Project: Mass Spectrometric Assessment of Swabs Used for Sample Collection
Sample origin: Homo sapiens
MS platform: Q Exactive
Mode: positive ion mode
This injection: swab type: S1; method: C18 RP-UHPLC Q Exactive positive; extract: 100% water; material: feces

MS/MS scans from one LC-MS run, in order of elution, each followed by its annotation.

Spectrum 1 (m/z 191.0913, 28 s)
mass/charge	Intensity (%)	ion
59.0496	5	C3H7O+
73.0287	3
85.0286	4	C4H5O2+
87.0442	100	C4H7O2+
89.0598	10	C4H9O2+
99.0441	3
101.0234	4
103.0390	41	C4H7O3+
191.0932	5	C8H15O5+ precursor
What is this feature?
The ion is C8H15O5+. Estimated probability 0.99.
Candidates for C8H14O5 [M+H]+, with the chance of each: 2-(1,3-dioxolan-2-ylmethoxymethyl)-1,3-dioxolane, C1COC(COCC2OCCO2)O1 0.19; 2-[2-[2-(2-hydroxyethoxy)ethenoxy]ethenoxy]ethanol, OCCOC=COC=COCCO 0.04; other 0.77

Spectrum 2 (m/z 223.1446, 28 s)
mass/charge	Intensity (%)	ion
55.0548	40	C4H7+
59.0496	7	C3H7O+
70.0654	2
81.0698	2
83.0493	18	C5H7O+
84.0810	2
87.0443	10	C4H7O2+
88.0758	3
101.0598	64	C5H9O2+
102.0554	2
103.0389	3
112.0509	3
116.0707	40	C5H10NO2+
122.0602	2
123.0917	80	C7H11N2+
138.0914	2
152.0704	2
160.0972	2
164.0818	2
176.0824	2
178.0869	7	C10H12NO2+
205.0979	14
206.0944	5
214.0963	2
223.1445	100	C12H19N2O2+ precursor
Which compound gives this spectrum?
The ion is C12H19N2O2+. Estimated probability 0.96.

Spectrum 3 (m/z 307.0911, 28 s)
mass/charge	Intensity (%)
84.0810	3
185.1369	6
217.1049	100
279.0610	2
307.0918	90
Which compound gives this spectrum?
Unknown.

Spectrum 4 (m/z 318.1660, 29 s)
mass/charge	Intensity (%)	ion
55.0548	2
70.0656	3
72.0812	37	C4H10N+
75.0555	3
84.0445	12	C4H6NO+
84.0810	17	C5H10N+
86.0966	100	C5H12N+
89.0599	5	C4H9O2+
101.0596	4
102.0546	5	C4H8NO2+
116.0706	3
118.0861	5	C5H12NO2+
120.0814	2
124.9995	3
129.0658	3
129.1022	17	C6H13N2O+
130.0499	2
133.0857	3
143.1180	30	C7H15N2O+
148.0605	5	C5H10NO4+
155.0821	4
156.1019	3
157.1334	48	C8H17N2O+
167.0808	3
171.1130	4
171.1498	9	C9H19N2O+
173.0922	9	C7H13N2O3+
174.1126	4	C8H16NO3+
185.1291	9	C9H17N2O2+
185.1649	15	C10H21N2O+
197.1289	13	C10H17N2O2+
201.0874	5	C8H13N2O4+
205.0816	3
215.1394	3
234.9965	4
257.1017	5	C12H17O6+
Annotation?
C13H24N3O6+; most likely C13H23N3O6 as [M+H]+. No structure assigned. Estimated probability 0.95.

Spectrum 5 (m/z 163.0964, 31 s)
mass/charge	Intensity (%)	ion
56.9653	2
59.0496	40	C3H7O+
77.0600	4	C3H9O2+
87.0442	100	C4H7O2+
88.0474	2
89.0598	19	C4H9O2+
103.0754	11	C5H11O2+
105.0336	19
Identity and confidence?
The ion is C7H15O4+. Estimated probability 1.00.

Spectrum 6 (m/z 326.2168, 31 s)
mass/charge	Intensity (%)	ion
55.0546	1
67.0089	1
67.0126	1
70.0655	26	C4H8N+
72.0809	5	C4H10N+
84.0811	2	C5H10N+
86.0965	2	C5H12N+
87.0445	1
88.0758	12	C4H10NO+
89.0596	8	C4H9O2+
100.0755	2	C5H10NO+
101.0598	3	C5H9O2+
109.9866	1
110.0711	6
114.0914	21	C6H12NO+
116.0707	2	C5H10NO2+
132.1020	40	C6H14NO2+
133.0859	2
156.0768	5
176.1283	27	C8H18NO3+
197.9842	1
208.0963	1
220.1557	12
227.1027	5
264.1796	2
265.1548	10
266.1577	1
299.2877	1
326.2171	100	C14H32NO7+ precursor
Annotation?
C14H32NO7+; most likely C14H31NO7 as [M+H]+. No structure assigned. Estimated probability 0.92.
Candidates for C14H31NO7 [M+H]+, with the chance of each: OCCOCCNCCOCCOCCOCCOCCO 0.21; 2-[bis[2-[2-(2-hydroxyethoxy)ethoxy]ethyl]amino]ethanol, OCCOCCOCCN(CCO)CCOCCOCCO 0.13; OCCOCCOCCN(CCOCCO)CCOCCO 0.10; OCCOCCOCCNCCOCCOCCOCCO 0.09; other 0.47

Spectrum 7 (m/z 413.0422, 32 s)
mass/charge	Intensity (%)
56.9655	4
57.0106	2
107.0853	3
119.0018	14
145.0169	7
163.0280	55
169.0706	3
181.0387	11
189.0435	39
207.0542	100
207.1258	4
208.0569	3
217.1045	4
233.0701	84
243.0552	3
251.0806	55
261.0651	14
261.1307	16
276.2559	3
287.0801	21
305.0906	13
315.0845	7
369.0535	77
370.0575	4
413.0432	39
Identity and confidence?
No confident match or formula.

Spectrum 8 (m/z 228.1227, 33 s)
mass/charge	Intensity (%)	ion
55.0546	3
69.0700	8	C5H9+
70.0653	6	C4H8N+
72.0809	3
74.0236	12	C2H4NO2+
82.0649	3
84.0442	8	C4H6NO+
86.0966	30	C5H12N+
87.0439	4	C4H7O2+
91.0540	3
97.0644	3
105.0694	10	C8H9+
109.0644	3
116.0700	9	C5H10NO2+
119.0854	14	C9H11+
126.0438	3
127.0495	4
128.0702	4
133.0319	6
136.0754	4	C8H10NO+
136.1116	4
138.0906	4	C8H12NO+
141.1025	18
147.0797	9	C10H11O+
150.0911	3
155.1171	8
164.1072	61	C10H14NO+
165.1104	3
166.0857	8	C9H12NO2+
181.0974	6
182.1177	97	C10H16NO2+
183.1119	9
196.0972	13	C10H14NO3+
200.1389	3
210.1108	20
228.1222	100	C11H18NO4+ precursor
Which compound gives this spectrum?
C11H18NO4+; most likely C11H17NO4 as [M+H]+. No structure assigned. Estimated probability 0.94.

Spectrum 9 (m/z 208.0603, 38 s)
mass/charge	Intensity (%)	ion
55.0548	4	C4H7+
83.0494	2
87.0442	5	C4H7O2+
101.0599	10
108.0809	25	C7H10N+
122.0964	4
162.0551	100	C9H8NO2+
163.0584	5
190.0504	5	C10H8NO3+
208.0604	3	C10H10NO4+ precursor
Annotation?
C10H10NO4+; most likely C10H9NO4 as [M+H]+. No structure assigned. Estimated probability 0.91.

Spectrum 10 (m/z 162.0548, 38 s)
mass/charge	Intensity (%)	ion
59.0497	1
87.0442	2
89.0386	1
105.0336	12	C7H5O+
116.0496	2	C8H6N+
134.0602	3	C8H8NO+
139.9820	1
144.0446	15	C9H6NO+
145.0480	1
162.0551	100	C9H8NO2+ precursor
Which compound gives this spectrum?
The ion is C9H8NO2+. Estimated probability 1.00.

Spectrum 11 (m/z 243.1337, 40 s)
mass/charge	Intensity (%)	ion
84.0446	73	C4H6NO+
86.0966	100	C5H12N+
129.0658	12	C5H9N2O2+
132.1020	63	C6H14NO2+
141.0657	7	C6H9N2O2+
154.0862	3
197.1287	55	C10H17N2O2+
243.1345	14	C11H19N2O4+ precursor
Best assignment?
C11H19N2O4+; most likely C11H18N2O4 as [M+H]+. No structure assigned. Estimated probability 0.83.
Candidates for C11H18N2O4 [M+H]+, with the chance of each: 3-(5-butan-2-yl-3,6-dioxopiperazin-2-yl)propanoic acid, CCC(C)C1NC(=O)C(CCC(=O)O)NC1=O 0.07; PyroglutamylIsoleucine, CCC(C)C(NC(=O)C1CCC(=O)N1)C(=O)O 0.06; Pyroglutamylleucine, CC(C)CC(NC(=O)C1CCC(=O)N1)C(=O)O 0.05; other 0.82

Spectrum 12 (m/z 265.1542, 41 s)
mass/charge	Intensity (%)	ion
55.0547	8	C4H7+
83.0493	3	C5H7O+
87.0445	1
88.0759	1
95.0852	1
101.0598	10	C5H9O2+
116.0704	6	C5H10NO2+
122.0709	3
123.0916	1	C7H11N2+
150.9838	1
152.0706	1	C8H10NO2+
160.0977	1
165.1024	29	C9H13N2O+
166.0862	15	C9H12NO2+
220.0609	1
265.1549	100	C14H21N2O3+ precursor
Identity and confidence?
The ion is C14H21N2O3+. Estimated probability 0.99.

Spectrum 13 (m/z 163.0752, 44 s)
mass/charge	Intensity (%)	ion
59.0496	4	C3H7O+
87.0442	9	C4H7O2+
95.0492	2
105.0336	100	C7H5O+
106.0368	4
116.9664	3
139.9821	8
144.0445	7
163.0755	24	C10H11O2+ precursor
Which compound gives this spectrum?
The ion is C10H11O2+. Estimated probability 1.00.

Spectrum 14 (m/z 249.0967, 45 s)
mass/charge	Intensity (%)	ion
59.0496	3
87.0442	30	C4H7O2+
89.0597	7	C4H9O2+
99.0441	5	C5H7O2+
103.0390	100	C4H7O3+
107.0703	6	C4H11O3+
119.0703	3
147.0652	17	C6H11O4+
179.0002	3
191.0915	5	C8H15O5+
205.0162	4
216.0931	3
249.0956	3	C10H17O7+ precursor
Best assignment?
C10H17O7+; most likely C10H16O7 as [M+H]+. No structure assigned. Estimated probability 0.87.
Candidates for C10H16O7 [M+H]+, with the chance of each: 1,4,7,10,13-pentaoxacyclopentadecane-2,6-dione, O=C1COCC(=O)OCCOCCOCCO1 0.19; 1,4,7,10,13-pentaoxacyclopentadecane-2,12-dione, O=C1COCCOCCOCC(=O)OCCO1 0.04; O=C1COCCOCCOCCOC(=O)CO1 (in silico) 0.03; O=C1COCCOCC(=O)OCCOCCO1 (in silico) 0.03; other 0.71

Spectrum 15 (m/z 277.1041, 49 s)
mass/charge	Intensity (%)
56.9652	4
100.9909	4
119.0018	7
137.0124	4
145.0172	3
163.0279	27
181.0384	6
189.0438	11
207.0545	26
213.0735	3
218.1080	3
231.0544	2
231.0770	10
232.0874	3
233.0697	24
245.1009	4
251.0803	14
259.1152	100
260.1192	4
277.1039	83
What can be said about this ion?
Not annotated.

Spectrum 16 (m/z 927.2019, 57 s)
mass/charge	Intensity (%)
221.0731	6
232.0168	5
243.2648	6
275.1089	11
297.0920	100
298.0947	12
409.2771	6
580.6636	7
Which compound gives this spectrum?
Not annotated.

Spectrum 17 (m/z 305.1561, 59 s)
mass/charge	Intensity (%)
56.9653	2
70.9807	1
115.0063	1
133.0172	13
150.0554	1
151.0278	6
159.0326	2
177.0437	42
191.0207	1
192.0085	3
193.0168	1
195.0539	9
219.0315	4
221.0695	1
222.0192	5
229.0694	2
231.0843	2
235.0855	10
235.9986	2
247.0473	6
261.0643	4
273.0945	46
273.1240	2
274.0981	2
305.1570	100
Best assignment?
Unassigned.

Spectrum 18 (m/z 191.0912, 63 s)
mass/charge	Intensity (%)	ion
55.0198	4
59.0494	5	C3H7O+
84.8755	4
87.0441	51	C4H7O2+
89.0600	7	C4H9O2+
103.0391	100	C4H7O3+
105.9629	19
151.9924	16
176.9622	4
Which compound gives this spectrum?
The ion is C8H15O5+. Estimated probability 0.99.
Candidates for C8H14O5 [M+H]+, with the chance of each: 2-(1,3-dioxolan-2-ylmethoxymethyl)-1,3-dioxolane, C1COC(COCC2OCCO2)O1 0.15; 2-[2-[2-(2-hydroxyethoxy)ethenoxy]ethenoxy]ethanol, OCCOC=COC=COCCO 0.04; other 0.81
